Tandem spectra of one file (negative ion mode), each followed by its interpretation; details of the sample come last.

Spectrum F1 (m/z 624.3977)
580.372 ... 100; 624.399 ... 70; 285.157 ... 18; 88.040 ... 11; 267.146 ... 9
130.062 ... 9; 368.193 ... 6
Ion C31H54N5O8-, likely [M-H]- of C31H55N5O8; structure open. Likely class: Peptidomimetics.
Peaks:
  88.040 C3H6NO2-
  130.062 C4H8N3O2-
  267.146 C12H19N4O3-
  285.157 C12H21N4O4-
  580.372 C29H50N5O7- (loss of C2H4O)
  624.399 C31H54N5O8- (precursor)

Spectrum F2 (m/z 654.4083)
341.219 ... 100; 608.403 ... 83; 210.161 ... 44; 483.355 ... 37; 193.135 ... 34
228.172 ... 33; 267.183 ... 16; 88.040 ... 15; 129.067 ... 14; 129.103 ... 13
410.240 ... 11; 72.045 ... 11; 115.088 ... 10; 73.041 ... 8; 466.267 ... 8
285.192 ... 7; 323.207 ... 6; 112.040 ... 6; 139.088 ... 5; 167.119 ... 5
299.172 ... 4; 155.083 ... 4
Ion formula C32H56N5O9-; adduct and structure open. Likely class: Peptidomimetics.
Peaks:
  72.045 C3H6NO-
  73.041 C2H5N2O-
  88.040 C3H6NO2-
  112.040 C5H6NO2-
  115.088 C5H11N2O-
  129.067 C5H9N2O2-
  129.103 C6H13N2O-
  139.088 C7H11N2O-
  167.119 C9H15N2O-
  193.135 C11H17N2O-
  210.161 C11H20N3O-
  228.172 C11H22N3O2-
  267.183 C13H23N4O2-
  323.207 C15H31O7-
  466.267 C22H36N5O6- (loss of C10H20O3)
  608.403 C31H54N5O7- (loss of CH2O2)

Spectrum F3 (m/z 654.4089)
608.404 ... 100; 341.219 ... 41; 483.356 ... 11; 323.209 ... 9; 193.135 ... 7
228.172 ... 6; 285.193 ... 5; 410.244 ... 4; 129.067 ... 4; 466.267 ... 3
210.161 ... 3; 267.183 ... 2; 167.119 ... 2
Ion formula C32H56N5O9-; adduct and structure open. Likely class: Peptidomimetics.
Peaks:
  193.135 C11H17N2O-
  228.172 C11H22N3O2-
  285.193 C13H25N4O3-
  323.209 C16H27N4O3-
  608.404 C31H54N5O7- (loss of CH2O2)

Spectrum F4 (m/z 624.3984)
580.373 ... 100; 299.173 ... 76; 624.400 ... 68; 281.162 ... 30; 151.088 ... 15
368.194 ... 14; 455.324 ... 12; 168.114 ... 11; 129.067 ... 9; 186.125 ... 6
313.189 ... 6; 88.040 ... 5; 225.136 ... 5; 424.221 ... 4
Ion C31H54N5O8-, likely [M-H]- of C31H55N5O8; structure open.
Peaks:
  88.040 C3H6NO2-
  129.067 C5H9N2O2-
  151.088 C8H11N2O-
  168.114 C8H14N3O-
  186.125 C8H16N3O2-
  225.136 C10H17N4O2-
  281.162 C13H21N4O3-
  299.173 C13H23N4O4-
  313.189 C14H25N4O4-
  368.194 C16H26N5O5-
  424.221 C19H30N5O6-
  455.324 C23H43N4O5- (loss of C8H11NO3)
  580.373 C29H50N5O7- (loss of C2H4O)
  624.400 C31H54N5O8- (precursor)

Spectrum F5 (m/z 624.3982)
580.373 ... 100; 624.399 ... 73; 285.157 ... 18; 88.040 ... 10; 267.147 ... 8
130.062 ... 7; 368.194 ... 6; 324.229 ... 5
Ion C31H54N5O8-, likely [M-H]- of C31H55N5O8; structure open. Likely class: Peptidomimetics.
Peaks:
  88.040 C3H6NO2-
  130.062 C4H8N3O2-
  267.147 C12H19N4O3-
  285.157 C12H21N4O4-
  324.229 C17H30N3O3-
  368.194 C16H26N5O5-
  580.373 C29H50N5O7- (loss of C2H4O)
  624.399 C31H54N5O8- (precursor)

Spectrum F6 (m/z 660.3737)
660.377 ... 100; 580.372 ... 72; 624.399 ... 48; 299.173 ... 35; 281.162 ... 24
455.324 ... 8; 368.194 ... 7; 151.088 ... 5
Ion C31H55ClN5O8-, likely [M+Cl]- of C31H55N5O8; structure open.
Peaks:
  151.088 C8H11N2O-
  281.162 C13H21N4O3-
  299.173 C13H23N4O4-
  368.194 C16H26N5O5-
  624.399 C31H54N5O8- (loss of HCl)
  660.377 C31H55ClN5O8- (precursor)

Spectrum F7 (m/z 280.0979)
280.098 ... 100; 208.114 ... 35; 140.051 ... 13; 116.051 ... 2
Ion C17H14NO3-, likely [M-H]- of C17H15NO3; structure open.
Peaks:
  116.051 C8H6N- (loss of C9H8O3)
  140.051 C10H6N- (loss of C7H8O3)
  208.114 C15H14N- (loss of C2O3)
  280.098 C17H14NO3- (precursor)
Chance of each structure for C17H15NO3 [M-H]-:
  CC(C)=C1C(=O)OC(=O)C1=Cc1cn(C)c2ccccc12 (0.09)
  CC(C)=C1C(=O)OC(=O)C1=C(C)c1c[nH]c2ccccc12 (in silico) (0.07)
  3-(1,2-dimethylindol-3-yl)-4-prop-1-enylfuran-2,5-dione, CC=CC1=C(c2c(C)n(C)c3ccccc23)C(=O)OC1=O (0.03)
  something else (0.81)

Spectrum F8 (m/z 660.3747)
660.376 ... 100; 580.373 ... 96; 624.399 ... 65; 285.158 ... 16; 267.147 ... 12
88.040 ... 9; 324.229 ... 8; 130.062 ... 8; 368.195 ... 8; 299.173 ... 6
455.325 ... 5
Ion C31H55ClN5O8-, likely [M+Cl]- of C31H55N5O8; structure open. Likely class: Peptidomimetics.
Peaks:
  88.040 C3H6NO2-
  130.062 C4H8N3O2-
  267.147 C12H19N4O3-
  285.158 C12H21N4O4-
  299.173 C13H23N4O4-
  324.229 C17H30N3O3-
  624.399 C31H54N5O8- (loss of HCl)
  660.376 C31H55ClN5O8- (precursor)

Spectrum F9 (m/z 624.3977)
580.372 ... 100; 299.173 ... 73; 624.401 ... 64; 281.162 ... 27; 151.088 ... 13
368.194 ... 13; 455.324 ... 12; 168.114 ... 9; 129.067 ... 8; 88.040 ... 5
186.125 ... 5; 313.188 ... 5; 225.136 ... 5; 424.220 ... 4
Ion C31H54N5O8-, likely [M-H]- of C31H55N5O8; structure open.
Peaks:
  88.040 C3H6NO2-
  129.067 C5H9N2O2-
  151.088 C8H11N2O-
  168.114 C8H14N3O-
  186.125 C8H16N3O2-
  225.136 C10H17N4O2-
  281.162 C13H21N4O3-
  299.173 C13H23N4O4-
  313.188 C14H25N4O4-
  368.194 C16H26N5O5-
  455.324 C23H43N4O5- (loss of C8H11NO3)
  580.372 C29H50N5O7- (loss of C2H4O)
  624.401 C31H54N5O8- (precursor)

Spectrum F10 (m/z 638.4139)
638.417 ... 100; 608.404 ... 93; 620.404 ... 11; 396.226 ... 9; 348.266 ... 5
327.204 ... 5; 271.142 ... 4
Ion C32H56N5O8-, likely [M-H]- of C32H57N5O8; structure open.
Peaks:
  327.204 C15H27N4O4-
  348.266 C20H34N3O2-
  396.226 C18H30N5O5-
  608.404 C31H54N5O7- (loss of CH2O)
  620.404 C32H54N5O7- (loss of H2O)
  638.417 C32H56N5O8- (precursor)

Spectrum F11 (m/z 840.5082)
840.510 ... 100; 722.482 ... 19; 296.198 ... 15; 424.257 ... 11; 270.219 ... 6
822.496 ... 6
No confident match or formula.

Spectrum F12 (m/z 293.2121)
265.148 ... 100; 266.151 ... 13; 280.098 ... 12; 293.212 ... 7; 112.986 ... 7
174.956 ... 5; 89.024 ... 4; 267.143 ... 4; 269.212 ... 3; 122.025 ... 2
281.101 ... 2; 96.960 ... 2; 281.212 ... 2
Unassigned.

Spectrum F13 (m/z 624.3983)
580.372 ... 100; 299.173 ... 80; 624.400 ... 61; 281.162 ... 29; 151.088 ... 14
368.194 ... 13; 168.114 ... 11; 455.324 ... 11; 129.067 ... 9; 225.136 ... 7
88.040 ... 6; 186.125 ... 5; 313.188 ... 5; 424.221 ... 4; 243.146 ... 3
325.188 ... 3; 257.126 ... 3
Ion C31H54N5O8-, likely [M-H]- of C31H55N5O8; structure open.
Peaks:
  88.040 C3H6NO2-
  129.067 C5H9N2O2-
  151.088 C8H11N2O-
  168.114 C8H14N3O-
  186.125 C8H16N3O2-
  225.136 C10H17N4O2-
  281.162 C13H21N4O3-
  299.173 C13H23N4O4-
  368.194 C16H26N5O5-
  455.324 C23H43N4O5- (loss of C8H11NO3)
  580.372 C29H50N5O7- (loss of C2H4O)
  624.400 C31H54N5O8- (precursor)

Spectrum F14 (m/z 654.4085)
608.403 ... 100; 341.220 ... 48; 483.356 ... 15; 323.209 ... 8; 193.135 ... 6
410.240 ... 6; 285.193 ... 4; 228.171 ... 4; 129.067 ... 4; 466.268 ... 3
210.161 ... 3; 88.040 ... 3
Ion formula C32H56N5O9-; adduct and structure open. Likely class: Peptidomimetics.
Peaks:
  193.135 C11H17N2O-
  285.193 C13H25N4O3-
  323.209 C16H27N4O3-
  608.403 C31H54N5O7- (loss of CH2O2)

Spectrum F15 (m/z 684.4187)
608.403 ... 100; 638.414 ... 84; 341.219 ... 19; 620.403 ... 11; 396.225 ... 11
Ion formula C33H58N5O10-; adduct and structure open.
Peaks:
  608.403 C31H54N5O7- (loss of C2H4O3)
  620.403 C32H54N5O7- (loss of CH2O2 + H2O)
  638.414 C32H56N5O8- (loss of CH2O2)

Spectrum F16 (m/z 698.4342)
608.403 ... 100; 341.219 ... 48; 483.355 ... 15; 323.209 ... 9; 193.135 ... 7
Ion formula C34H60N5O10-; adduct and structure open. This ion alone may not settle the call.
Peaks:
  193.135 C11H17N2O-
  608.403 C31H54N5O7- (loss of C3H6O3)

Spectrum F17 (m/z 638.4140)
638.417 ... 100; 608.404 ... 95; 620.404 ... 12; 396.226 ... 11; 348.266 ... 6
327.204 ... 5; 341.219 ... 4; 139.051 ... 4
Ion C32H56N5O8-, likely [M-H]- of C32H57N5O8; structure open.
Peaks:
  327.204 C15H27N4O4-
  348.266 C20H34N3O2-
  396.226 C18H30N5O5-
  608.404 C31H54N5O7- (loss of CH2O)
  620.404 C32H54N5O7- (loss of H2O)
  638.417 C32H56N5O8- (precursor)

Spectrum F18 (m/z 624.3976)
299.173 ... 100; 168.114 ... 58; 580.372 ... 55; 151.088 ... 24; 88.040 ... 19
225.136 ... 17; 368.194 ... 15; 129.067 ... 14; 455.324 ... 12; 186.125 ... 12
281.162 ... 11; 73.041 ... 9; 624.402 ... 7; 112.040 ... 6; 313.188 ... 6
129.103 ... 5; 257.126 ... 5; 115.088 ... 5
Ion C31H54N5O8-, likely [M-H]- of C31H55N5O8; structure open.
Peaks:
  73.041 C2H5N2O-
  88.040 C3H6NO2-
  112.040 C5H6NO2-
  115.088 C5H11N2O-
  129.067 C5H9N2O2-
  129.103 C6H13N2O-
  151.088 C8H11N2O-
  168.114 C8H14N3O-
  186.125 C8H16N3O2-
  225.136 C10H17N4O2-
  257.126 C10H17N4O4-
  281.162 C13H21N4O3-
  299.173 C13H23N4O4-
  368.194 C16H26N5O5-
  455.324 C23H43N4O5- (loss of C8H11NO3)
  580.372 C29H50N5O7- (loss of C2H4O)
  624.402 C31H54N5O8- (precursor)

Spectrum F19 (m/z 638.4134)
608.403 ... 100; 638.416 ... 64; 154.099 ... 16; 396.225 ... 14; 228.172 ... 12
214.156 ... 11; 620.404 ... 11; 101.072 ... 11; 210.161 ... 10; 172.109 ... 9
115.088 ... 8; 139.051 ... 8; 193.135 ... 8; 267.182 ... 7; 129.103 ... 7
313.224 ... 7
Ion formula C32H56N5O8-; adduct and structure open.
Peaks:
  101.072 C4H9N2O-
  115.088 C5H11N2O-
  129.103 C6H13N2O-
  139.051 C6H7N2O2-
  154.099 C7H12N3O-
  172.109 C7H14N3O2-
  193.135 C11H17N2O-
  210.161 C11H20N3O-
  214.156 C10H20N3O2-
  228.172 C11H22N3O2-
  267.182 C13H23N4O2-
  313.224 C15H29N4O3-
  396.225 C18H30N5O5-
  608.403 C31H54N5O7- (loss of CH2O)
  620.404 C32H54N5O7- (loss of H2O)
  638.416 C32H56N5O8- (precursor)

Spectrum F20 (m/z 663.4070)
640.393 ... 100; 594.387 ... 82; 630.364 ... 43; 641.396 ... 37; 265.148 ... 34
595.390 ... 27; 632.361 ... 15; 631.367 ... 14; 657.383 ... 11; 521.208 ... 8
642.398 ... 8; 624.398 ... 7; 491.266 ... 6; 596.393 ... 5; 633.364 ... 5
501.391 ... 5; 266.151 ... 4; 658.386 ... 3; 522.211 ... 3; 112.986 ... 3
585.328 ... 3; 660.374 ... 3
No annotation.

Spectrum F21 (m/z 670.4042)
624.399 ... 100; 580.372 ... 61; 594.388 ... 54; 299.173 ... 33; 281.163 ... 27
Ion formula C32H56N5O10-; adduct and structure open.
Peaks:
  281.163 C13H21N4O3-
  299.173 C13H23N4O4-
  580.372 C29H50N5O7- (loss of C3H6O3)
  594.388 C30H52N5O7- (loss of C2H4O3)
  624.399 C31H54N5O8- (loss of CH2O2)

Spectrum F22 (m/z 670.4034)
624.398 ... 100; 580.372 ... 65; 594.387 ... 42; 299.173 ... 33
Ion formula C32H56N5O10-; adduct and structure open.
Peaks:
  299.173 C13H23N4O4-
  580.372 C29H50N5O7- (loss of C3H6O3)
  594.387 C30H52N5O7- (loss of C2H4O3)
  624.398 C31H54N5O8- (loss of CH2O2)

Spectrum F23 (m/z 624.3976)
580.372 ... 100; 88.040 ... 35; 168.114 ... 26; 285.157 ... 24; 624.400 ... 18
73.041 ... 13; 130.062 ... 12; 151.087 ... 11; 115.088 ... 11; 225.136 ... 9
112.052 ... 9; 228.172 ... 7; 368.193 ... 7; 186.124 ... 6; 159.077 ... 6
Ion C31H54N5O8-, likely [M-H]- of C31H55N5O8; structure open.
Peaks:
  73.041 C2H5N2O-
  88.040 C3H6NO2-
  112.052 C4H6N3O-
  115.088 C5H11N2O-
  130.062 C4H8N3O2-
  151.087 C8H11N2O-
  159.077 C6H11N2O3-
  168.114 C8H14N3O-
  186.124 C8H16N3O2-
  225.136 C10H17N4O2-
  228.172 C11H22N3O2-
  285.157 C12H21N4O4-
  368.193 C16H26N5O5-
  580.372 C29H50N5O7- (loss of C2H4O)
  624.400 C31H54N5O8- (precursor)

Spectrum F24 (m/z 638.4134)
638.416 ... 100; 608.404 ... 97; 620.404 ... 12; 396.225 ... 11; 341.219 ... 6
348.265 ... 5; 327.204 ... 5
Ion C32H56N5O8-, likely [M-H]- of C32H57N5O8; structure open.
Peaks:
  348.265 C20H34N3O2-
  396.225 C18H30N5O5-
  608.404 C31H54N5O7- (loss of CH2O)
  620.404 C32H54N5O7- (loss of H2O)
  638.416 C32H56N5O8- (precursor)

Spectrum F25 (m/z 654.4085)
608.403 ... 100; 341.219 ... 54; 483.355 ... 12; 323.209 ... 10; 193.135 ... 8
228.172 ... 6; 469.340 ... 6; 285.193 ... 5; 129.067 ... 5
Ion formula C32H56N5O9-; adduct and structure open. Likely class: Peptidomimetics.
Peaks:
  129.067 C5H9N2O2-
  193.135 C11H17N2O-
  228.172 C11H22N3O2-
  285.193 C13H25N4O3-
  323.209 C16H27N4O3-
  608.403 C31H54N5O7- (loss of CH2O2)
